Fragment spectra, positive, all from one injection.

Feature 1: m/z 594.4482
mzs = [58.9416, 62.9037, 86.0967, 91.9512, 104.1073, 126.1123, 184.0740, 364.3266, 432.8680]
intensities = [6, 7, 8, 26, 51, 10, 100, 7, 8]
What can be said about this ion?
Level 3: LPC 23:0 | C31H64NO7P | [M+H]+. Retention 6.9 min. Energy setting: 27.5.
Fragment ions: m/z 86.0967 C5H12N+; m/z 104.1073 C5H14NO+; m/z 184.0740 C5H15NO4P+

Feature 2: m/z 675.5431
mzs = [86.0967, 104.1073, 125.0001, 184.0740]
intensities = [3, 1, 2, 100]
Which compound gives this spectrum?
Ion C37H76N2O6P+, likely [M+H]+ of C37H75N2O6P; structure open. (p = 0.96). Retention 6.9 min. Energy setting: 27.5.
Fragment ions: m/z 184.0740 C5H15NO4P+

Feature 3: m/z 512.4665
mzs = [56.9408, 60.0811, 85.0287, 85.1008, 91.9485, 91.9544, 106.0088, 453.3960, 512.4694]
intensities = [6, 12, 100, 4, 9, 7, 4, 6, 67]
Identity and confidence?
Lipid: CAR 24:0 (C31H61NO4, [M+H]+). Retention 6.9 min. Energy setting: 27.5.
Fragment ions: m/z 60.0811 C3H10N+; m/z 85.0287 C4H5O2+; m/z 453.3960 C28H53O4+ (loss of C3H9N); m/z 512.4694 precursor

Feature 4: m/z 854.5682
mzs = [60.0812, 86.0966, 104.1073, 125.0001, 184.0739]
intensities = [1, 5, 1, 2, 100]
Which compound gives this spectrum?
Fragments are those of a phosphatidylcholine. Mass fits PC 42:10, C50H80NO8P, as [M+H]+. Retention 7.0 min. Energy setting: 27.5.
Fragment ions: m/z 86.0966 C5H12N+; m/z 184.0739 C5H15NO4P+

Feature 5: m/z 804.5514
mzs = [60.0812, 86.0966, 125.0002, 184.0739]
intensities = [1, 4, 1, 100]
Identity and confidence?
Ion C46H79NO8P+, likely [M+H]+ of C46H78NO8P; structure open. Likely class: Glycerophospholipids. (p = 0.98). Retention 7.1 min. Energy setting: 27.5.
Fragment ions: m/z 86.0966 C5H12N+; m/z 184.0739 C5H15NO4P+

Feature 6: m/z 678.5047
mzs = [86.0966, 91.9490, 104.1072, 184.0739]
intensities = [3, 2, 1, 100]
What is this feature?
Ion C36H73NO8P+, likely [M+H]+ of C36H72NO8P; structure open. (p = 1.00). Retention 7.1 min. Energy setting: 27.5.
Fragment ions: m/z 184.0739 C5H15NO4P+

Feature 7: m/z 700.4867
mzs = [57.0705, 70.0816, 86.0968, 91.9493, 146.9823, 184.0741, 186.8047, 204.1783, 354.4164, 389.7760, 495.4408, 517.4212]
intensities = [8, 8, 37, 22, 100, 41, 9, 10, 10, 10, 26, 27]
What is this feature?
Level 3: C36H72NO8P | [M+Na]+ | PC 28:0 or isomer. Retention 7.1 min. Energy setting: 27.5.
Fragment ions: m/z 57.0705 C4H9+; m/z 86.0968 C5H12N+; m/z 146.9823 C2H5NaO4P+

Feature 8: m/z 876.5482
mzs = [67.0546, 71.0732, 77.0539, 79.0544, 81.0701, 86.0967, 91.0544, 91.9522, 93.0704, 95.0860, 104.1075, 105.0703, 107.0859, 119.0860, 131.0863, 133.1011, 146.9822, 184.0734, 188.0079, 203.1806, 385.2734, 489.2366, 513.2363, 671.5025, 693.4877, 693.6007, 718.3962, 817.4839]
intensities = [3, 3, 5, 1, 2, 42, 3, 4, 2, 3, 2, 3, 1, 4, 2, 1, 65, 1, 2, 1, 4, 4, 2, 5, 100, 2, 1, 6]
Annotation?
Ion C50H80NNaO8P+, likely [M+Na]+ of C50H80NO8P; structure open. (p = 0.97). Retention 7.1 min. Energy setting: 27.5.
Fragment ions: m/z 86.0967 C5H12N+; m/z 146.9822 C2H5NaO4P+; m/z 489.2366 C25H39NaO6P+; m/z 817.4839 C47H71NaO8P+ (loss of C3H9N)

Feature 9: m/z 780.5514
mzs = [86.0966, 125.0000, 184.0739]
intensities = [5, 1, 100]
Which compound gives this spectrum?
Ion C44H79NO8P+, likely [M+H]+ of C44H78NO8P; structure open. Likely class: Glycerophospholipids. (p = 1.00). Retention 7.1 min. Energy setting: 27.5.
Fragment ions: m/z 86.0966 C5H12N+; m/z 184.0739 C5H15NO4P+

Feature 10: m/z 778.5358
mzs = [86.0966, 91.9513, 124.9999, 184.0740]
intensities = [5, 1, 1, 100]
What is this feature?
Ion C44H77NO8P+, likely [M+H]+ of C44H76NO8P; structure open. (p = 0.97). Retention 7.1 min. Energy setting: 27.5.
Fragment ions: m/z 86.0966 C5H12N+; m/z 184.0740 C5H15NO4P+

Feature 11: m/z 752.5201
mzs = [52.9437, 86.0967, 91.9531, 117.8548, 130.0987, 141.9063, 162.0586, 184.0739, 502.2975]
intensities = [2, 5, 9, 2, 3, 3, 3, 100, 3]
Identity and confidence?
PC 34:5, C42H74NO8P, [M+H]+; phosphatidylcholine by its class-specific fragments. Retention 7.1 min. Energy setting: 27.5.
Fragment ions: m/z 86.0967 C5H12N+; m/z 184.0739 C5H15NO4P+

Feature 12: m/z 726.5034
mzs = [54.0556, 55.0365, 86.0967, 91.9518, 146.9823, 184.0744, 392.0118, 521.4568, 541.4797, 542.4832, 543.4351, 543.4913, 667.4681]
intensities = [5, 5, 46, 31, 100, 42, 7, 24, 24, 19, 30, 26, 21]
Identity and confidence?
Ion C38H74NNaO8P+, likely [M+Na]+ of C38H74NO8P; structure open. Likely class: Glycerophospholipids. (p = 0.96). Retention 7.1 min. Energy setting: 27.5.
Fragment ions: m/z 86.0967 C5H12N+; m/z 146.9823 C2H5NaO4P+; m/z 543.4913 C33H68O3P+

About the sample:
Source: Mus musculus
Mass spectrometer: Thermo Q Exactive Orbitrap
Study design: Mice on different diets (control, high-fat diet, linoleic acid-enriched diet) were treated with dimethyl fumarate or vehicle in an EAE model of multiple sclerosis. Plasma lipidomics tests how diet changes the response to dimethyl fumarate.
Sample metadata: material: blood plasma; medium: high-fat diet; treatment: dimethyl fumarate; chromatography: Reversed phase; Thermo Acclaim C30 (150 x 2.1mm,3um)
Study: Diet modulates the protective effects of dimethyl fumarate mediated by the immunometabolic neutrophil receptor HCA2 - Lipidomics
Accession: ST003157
